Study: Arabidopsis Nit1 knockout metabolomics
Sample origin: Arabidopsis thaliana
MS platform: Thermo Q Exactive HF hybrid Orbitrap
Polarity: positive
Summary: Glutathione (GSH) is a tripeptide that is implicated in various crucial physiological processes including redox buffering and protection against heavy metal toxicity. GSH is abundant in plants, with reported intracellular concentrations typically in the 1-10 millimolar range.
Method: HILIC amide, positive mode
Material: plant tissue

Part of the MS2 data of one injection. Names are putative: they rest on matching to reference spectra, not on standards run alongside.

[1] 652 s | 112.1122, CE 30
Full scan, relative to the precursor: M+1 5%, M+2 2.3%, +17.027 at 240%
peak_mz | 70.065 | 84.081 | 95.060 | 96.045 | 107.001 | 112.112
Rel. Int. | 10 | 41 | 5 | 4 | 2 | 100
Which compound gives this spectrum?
Ion formula C7H14N+; adduct and structure open. May be an in-source fragment.
Peak assignments: 70.065: C4H8N+ (C3H6 lost) | 84.081: C5H10N+ (C2H4 lost) | 112.112: C7H14N+ (precursor)

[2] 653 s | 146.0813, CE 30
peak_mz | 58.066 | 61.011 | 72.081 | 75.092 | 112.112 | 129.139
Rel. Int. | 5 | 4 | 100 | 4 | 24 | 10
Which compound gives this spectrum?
C6H12NO3+; most likely C6H11NO3 as [M+H]+. No structure assigned. Likely class: Carboxylic acids and derivatives.
Peak assignments: 58.066: C3H8N+ (C3H4O3 lost) | 72.081: C4H10N+ (C2H2O3 lost)

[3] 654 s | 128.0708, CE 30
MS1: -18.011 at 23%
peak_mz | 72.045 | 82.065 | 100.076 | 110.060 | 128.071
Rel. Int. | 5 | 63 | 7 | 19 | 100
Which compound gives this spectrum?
Ion formula C6H10NO2+; adduct and structure open.
Peak assignments: 72.045: C3H6NO+ (C3H4O lost) | 82.065: C5H8N+ (CH2O2 lost) | 100.076: C5H10NO+ (CO lost) | 110.060: C6H8NO+ (H2O lost) | 128.071: C6H10NO2+ (precursor)

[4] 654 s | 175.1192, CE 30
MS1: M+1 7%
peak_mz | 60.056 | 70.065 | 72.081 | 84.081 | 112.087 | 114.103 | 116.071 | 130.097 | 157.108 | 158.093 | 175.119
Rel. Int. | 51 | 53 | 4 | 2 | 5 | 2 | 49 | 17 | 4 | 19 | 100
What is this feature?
C6H14N4O2, seen as [M+H]+. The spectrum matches Arginine, NC(N)=NCCCC(N)C(=O)O (MSI level 2). Compound class: Organic acids and derivatives > Carboxylic acids and derivatives.
Peak assignments: 70.065: C4H8N+ | 72.081: C4H10N+ | 112.087: C5H10N3+ (CH5NO2 lost) | 114.103: C5H12N3+ (CH3NO2 lost) | 116.071: C5H10NO2+ (CH5N3 lost) | 130.097: C5H12N3O+ (CH3NO lost) | 157.108: C6H13N4O+ (H2O lost) | 158.093: C6H12N3O2+ (NH3 lost) | 175.119: C6H15N4O2+ (precursor)

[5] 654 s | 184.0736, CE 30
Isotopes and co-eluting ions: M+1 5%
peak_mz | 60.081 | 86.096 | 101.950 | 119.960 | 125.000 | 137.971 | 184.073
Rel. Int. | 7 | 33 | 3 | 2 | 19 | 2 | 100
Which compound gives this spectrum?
[M]+ of C5H15NO4P: Phosphocholine, C[N+](C)(C)CCOP(=O)([O-])O.
Candidates for C5H14NO4P [M]+, with the chance of each: Phosphocholine, C[N+](C)(C)CCOP(=O)([O-])O, p=98% | none of these, p=2%
Peak assignments: 60.081: C3H10N+ protonated trimethylamine | 86.096: C5H12N+ (H3PO4 lost) | 125.000: C2H6O4P+ (C3H9N lost) | 184.073: C5H15NO4P+ (precursor)

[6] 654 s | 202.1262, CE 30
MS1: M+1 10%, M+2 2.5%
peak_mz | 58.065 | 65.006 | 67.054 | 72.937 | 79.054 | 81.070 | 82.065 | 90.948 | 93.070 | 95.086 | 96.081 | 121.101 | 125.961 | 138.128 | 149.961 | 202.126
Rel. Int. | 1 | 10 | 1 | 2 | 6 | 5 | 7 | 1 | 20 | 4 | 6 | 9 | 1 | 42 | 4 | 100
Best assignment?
Tentative: 9-methanesulfinylnonanenitrile (C10H19NOS, [M+H]+), CS(=O)CCCCCCCCC#N, or a close isomer. Compound class: Organosulfur compounds / Sulfoxides.
Peak assignments: 79.054: C6H7+ | 81.070: C6H9+ | 82.065: C5H8N+ | 93.070: C7H9+ | 95.086: C7H11+ | 96.081: C6H10N+ | 121.101: C9H13+ (CH7NOS lost) | 138.128: C9H16N+ (CH4OS lost) | 202.126: C10H20NOS+ (precursor)

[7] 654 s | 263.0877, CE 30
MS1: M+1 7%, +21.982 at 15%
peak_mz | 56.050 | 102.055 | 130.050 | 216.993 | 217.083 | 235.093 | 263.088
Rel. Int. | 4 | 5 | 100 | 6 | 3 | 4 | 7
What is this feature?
C9H15N2O7+; most likely C9H14N2O7 as [M+H]+. No structure assigned. Likely class: Carboxylic acids and derivatives.
Candidates for C9H14N2O7 [M+H]+, with the chance of each: O=CN(CCN(CC(=O)O)CC(=O)O)CC(=O)O (in silico), p=21% | none of these, p=79%
Peak assignments: 56.050: C3H6N+ | 102.055: C4H8NO2+ | 130.050: C5H8NO3+ | 235.093: C8H15N2O6+ (CO lost) | 263.088: C9H15N2O7+ (precursor)

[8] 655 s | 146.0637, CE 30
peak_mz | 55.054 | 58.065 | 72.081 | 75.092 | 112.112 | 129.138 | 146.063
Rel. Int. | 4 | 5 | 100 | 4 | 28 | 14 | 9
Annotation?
C6H12NOS+; most likely C6H11NOS as [M+H]+. No structure assigned.
Candidates for C6H11NOS [M+H]+, with the chance of each: 2-propan-2-yl-1,3-thiazolidin-4-one, CC(C)C1NC(=O)CS1, p=12% | 6,6-dimethylthiomorpholin-3-one, CC1(C)CNC(=O)CS1, p=5% | 2-propyl-1,3-thiazolidin-4-one, CCCC1NC(=O)CS1, p=4% | none of these, p=79%
Peak assignments: 55.054: C4H7+ (C2H5NOS lost) | 58.065: C3H8N+ (C3H4OS lost) | 72.081: C4H10N+ (C2H2OS lost) | 146.063: C6H12NOS+ (precursor)

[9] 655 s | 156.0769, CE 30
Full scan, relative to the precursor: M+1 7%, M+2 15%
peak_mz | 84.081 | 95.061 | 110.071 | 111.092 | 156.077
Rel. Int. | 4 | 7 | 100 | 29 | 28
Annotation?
[M+H]+ of C6H9N3O2: histidine, NC(Cc1c[nH]cn1)C(=O)O. Likely class: Carboxylic acids and derivatives.
Candidates for C6H9N3O2 [M+H]+, with the chance of each: histidine, NC(Cc1c[nH]cn1)C(=O)O, p=91% | none of these, p=9%
Peak assignments: 84.081: C5H10N+ (CN2O2 lost) | 95.061: C5H7N2+ (CH3NO2 lost) | 110.071: C5H8N3+ histidine immonium | 156.077: C6H10N3O2+ (precursor)

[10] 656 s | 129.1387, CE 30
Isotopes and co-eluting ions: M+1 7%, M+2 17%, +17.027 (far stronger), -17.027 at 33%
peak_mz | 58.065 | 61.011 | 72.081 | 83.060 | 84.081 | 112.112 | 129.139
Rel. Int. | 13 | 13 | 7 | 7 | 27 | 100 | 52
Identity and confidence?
Ion formula C7H17N2+; adduct and structure open. Likely class: Organonitrogen compounds.
Peak assignments: 58.065: C3H8N+ (C4H9N lost) | 72.081: C4H10N+ (C3H7N lost) | 84.081: C5H10N+ (C2H7N lost) | 112.112: C7H14N+ (NH3 lost) | 129.139: C7H17N2+ (precursor)

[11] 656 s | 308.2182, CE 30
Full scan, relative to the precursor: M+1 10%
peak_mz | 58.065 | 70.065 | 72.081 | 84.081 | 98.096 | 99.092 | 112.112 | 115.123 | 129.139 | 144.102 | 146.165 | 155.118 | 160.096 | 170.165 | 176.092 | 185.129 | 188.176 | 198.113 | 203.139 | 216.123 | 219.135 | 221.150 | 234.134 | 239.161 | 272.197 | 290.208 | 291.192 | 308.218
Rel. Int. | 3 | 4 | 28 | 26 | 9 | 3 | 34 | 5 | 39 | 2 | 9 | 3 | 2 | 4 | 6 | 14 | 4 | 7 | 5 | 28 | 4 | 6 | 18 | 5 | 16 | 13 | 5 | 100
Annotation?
C13H30N3O5+; most likely C13H29N3O5 as [M+H]+. No structure assigned. Likely class: Organooxygen compounds.
Peak assignments: 58.065: C3H8N+ | 70.065: C4H8N+ | 72.081: C4H10N+ | 84.081: C5H10N+ | 98.096: C6H12N+ | 99.092: C5H11N2+ | 112.112: C7H14N+ | 115.123: C6H15N2+ | 129.139: C7H17N2+ | 144.102: C7H14NO2+ | 146.165: C7H20N3+ | 155.118: C8H15N2O+ | 160.096: C7H14NO3+ | 170.165: C9H20N3+ | 176.092: C7H14NO4+ | 188.176: C9H22N3O+ | 198.113: C10H16NO3+ | 203.139: C9H19N2O3+ | 216.123: C10H18NO4+ (C3H12N2O lost) | 219.135: C9H19N2O4+ (C4H11NO lost) | 221.150: C9H21N2O4+ (C4H9NO lost) | 234.134: C10H20NO5+ (C3H10N2 lost) | 239.161: C9H23N2O5+ (C4H7N lost) | 272.197: C13H26N3O3+ (2 H2O lost) | 290.208: C13H28N3O4+ (H2O lost) | 291.192: C13H27N2O5+ (NH3 lost) | 308.218: C13H30N3O5+ (precursor)

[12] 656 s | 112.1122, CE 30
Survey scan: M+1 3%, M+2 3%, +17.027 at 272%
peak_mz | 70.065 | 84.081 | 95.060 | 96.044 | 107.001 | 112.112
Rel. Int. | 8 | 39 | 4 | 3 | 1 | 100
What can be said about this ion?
Ion formula C7H14N+; adduct and structure open.
Peak assignments: 70.065: C4H8N+ (C3H6 lost) | 84.081: C5H10N+ (C2H4 lost) | 112.112: C7H14N+ (precursor)

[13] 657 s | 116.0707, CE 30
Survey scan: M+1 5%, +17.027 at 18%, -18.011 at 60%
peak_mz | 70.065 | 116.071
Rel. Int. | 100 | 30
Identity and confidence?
Ion formula C5H10NO2+; adduct and structure open. Likely class: Carboxylic acids and derivatives. May be an in-source fragment.
Peak assignments: 70.065: C4H8N+ (CH2O2 lost) | 116.071: C5H10NO2+ (precursor)

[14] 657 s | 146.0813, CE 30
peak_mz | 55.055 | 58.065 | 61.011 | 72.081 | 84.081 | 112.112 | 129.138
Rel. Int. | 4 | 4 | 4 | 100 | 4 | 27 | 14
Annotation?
C6H12NO3+; most likely C6H11NO3 as [M+H]+. No structure assigned. Likely class: Carboxylic acids and derivatives.
Peak assignments: 55.055: C4H7+ (C2H5NO3 lost) | 58.065: C3H8N+ (C3H4O3 lost) | 72.081: C4H10N+ (C2H2O3 lost)

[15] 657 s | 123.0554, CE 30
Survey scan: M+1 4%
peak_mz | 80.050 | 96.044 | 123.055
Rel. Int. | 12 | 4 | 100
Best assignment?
[M+H]+ of C6H6N2O: Nicotinamide, NC(=O)c1cccnc1. Likely class: Pyridines and derivatives.
Candidates for C6H6N2O [M+H]+, with the chance of each: Nicotinamide, NC(=O)c1cccnc1, p=93% | Isonicotinamide, NC(=O)c1ccncc1, p=4% | none of these, p=3%
Peak assignments: 80.050: C5H6N+ (HNCO lost) | 96.044: C5H6NO+ (HCN lost) | 123.055: C6H7N2O+ (precursor)

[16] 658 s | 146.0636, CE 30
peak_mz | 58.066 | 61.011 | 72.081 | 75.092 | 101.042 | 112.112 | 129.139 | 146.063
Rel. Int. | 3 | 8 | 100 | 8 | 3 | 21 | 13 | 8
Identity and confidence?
C6H12NOS+; most likely C6H11NOS as [M+H]+. No structure assigned.
Candidates for C6H11NOS [M+H]+, with the chance of each: 2-propan-2-yl-1,3-thiazolidin-4-one, CC(C)C1NC(=O)CS1, p=12% | 6,6-dimethylthiomorpholin-3-one, CC1(C)CNC(=O)CS1, p=5% | 2-propyl-1,3-thiazolidin-4-one, CCCC1NC(=O)CS1, p=4% | none of these, p=79%
Peak assignments: 61.011: C2H5S+ (C4H7NO lost) | 72.081: C4H10N+ (C2H2OS lost) | 146.063: C6H12NOS+ (precursor)

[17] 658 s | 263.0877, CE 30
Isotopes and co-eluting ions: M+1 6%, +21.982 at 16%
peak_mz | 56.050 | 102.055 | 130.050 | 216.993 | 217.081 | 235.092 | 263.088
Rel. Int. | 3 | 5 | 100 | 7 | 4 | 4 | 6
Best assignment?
C9H15N2O7+; most likely C9H14N2O7 as [M+H]+. No structure assigned. Likely class: Carboxylic acids and derivatives.
Candidates for C9H14N2O7 [M+H]+, with the chance of each: O=CN(CCN(CC(=O)O)CC(=O)O)CC(=O)O (in silico), p=21% | none of these, p=79%
Peak assignments: 102.055: C4H8NO2+ | 130.050: C5H8NO3+ | 235.092: C8H15N2O6+ (CO lost) | 263.088: C9H15N2O7+ (precursor)

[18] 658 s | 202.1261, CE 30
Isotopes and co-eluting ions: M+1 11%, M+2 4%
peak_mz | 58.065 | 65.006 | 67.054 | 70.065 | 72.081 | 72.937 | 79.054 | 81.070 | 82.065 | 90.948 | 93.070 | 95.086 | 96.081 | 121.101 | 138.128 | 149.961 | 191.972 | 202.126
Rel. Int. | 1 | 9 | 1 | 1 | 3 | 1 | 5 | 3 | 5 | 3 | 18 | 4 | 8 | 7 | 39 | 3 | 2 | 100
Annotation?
Formula C10H19NOS, ion [M+H]+. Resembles 9-methanesulfinylnonanenitrile (C(CCCC#N)CCCCS(C)=O) but not peak for peak; possibly an isomer. Belongs to Organosulfur compounds / Sulfoxides.
Peak assignments: 79.054: C6H7+ | 81.070: C6H9+ | 82.065: C5H8N+ | 93.070: C7H9+ | 95.086: C7H11+ | 96.081: C6H10N+ | 121.101: C9H13+ (CH7NOS lost) | 138.128: C9H16N+ (CH4OS lost) | 202.126: C10H20NOS+ (precursor)

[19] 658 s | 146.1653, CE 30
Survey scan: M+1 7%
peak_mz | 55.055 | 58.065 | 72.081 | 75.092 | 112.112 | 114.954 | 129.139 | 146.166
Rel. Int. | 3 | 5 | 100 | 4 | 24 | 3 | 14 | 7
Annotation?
[M+H]+ of spermidine (C7H19N3); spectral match. C(N)CCCNCCCN. Belongs to Organonitrogen compounds.
Peak assignments: 58.065: C3H8N+ (C4H12N2 lost) | 72.081: C4H10N+ (C3H10N2 lost) | 75.092: C3H11N2+ (C4H9N lost) | 129.139: C7H17N2+ (NH3 lost) | 146.166: C7H20N3+ (precursor)

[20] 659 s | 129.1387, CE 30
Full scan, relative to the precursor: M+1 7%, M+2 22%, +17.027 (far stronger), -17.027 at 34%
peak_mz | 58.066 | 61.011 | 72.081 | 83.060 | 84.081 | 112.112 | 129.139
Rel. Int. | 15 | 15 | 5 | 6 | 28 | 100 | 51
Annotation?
Ion formula C7H17N2+; adduct and structure open. Likely class: Organonitrogen compounds.
Peak assignments: 58.066: C3H8N+ (C4H9N lost) | 72.081: C4H10N+ (C3H7N lost) | 84.081: C5H10N+ (C2H7N lost) | 112.112: C7H14N+ (NH3 lost) | 129.139: C7H17N2+ (precursor)
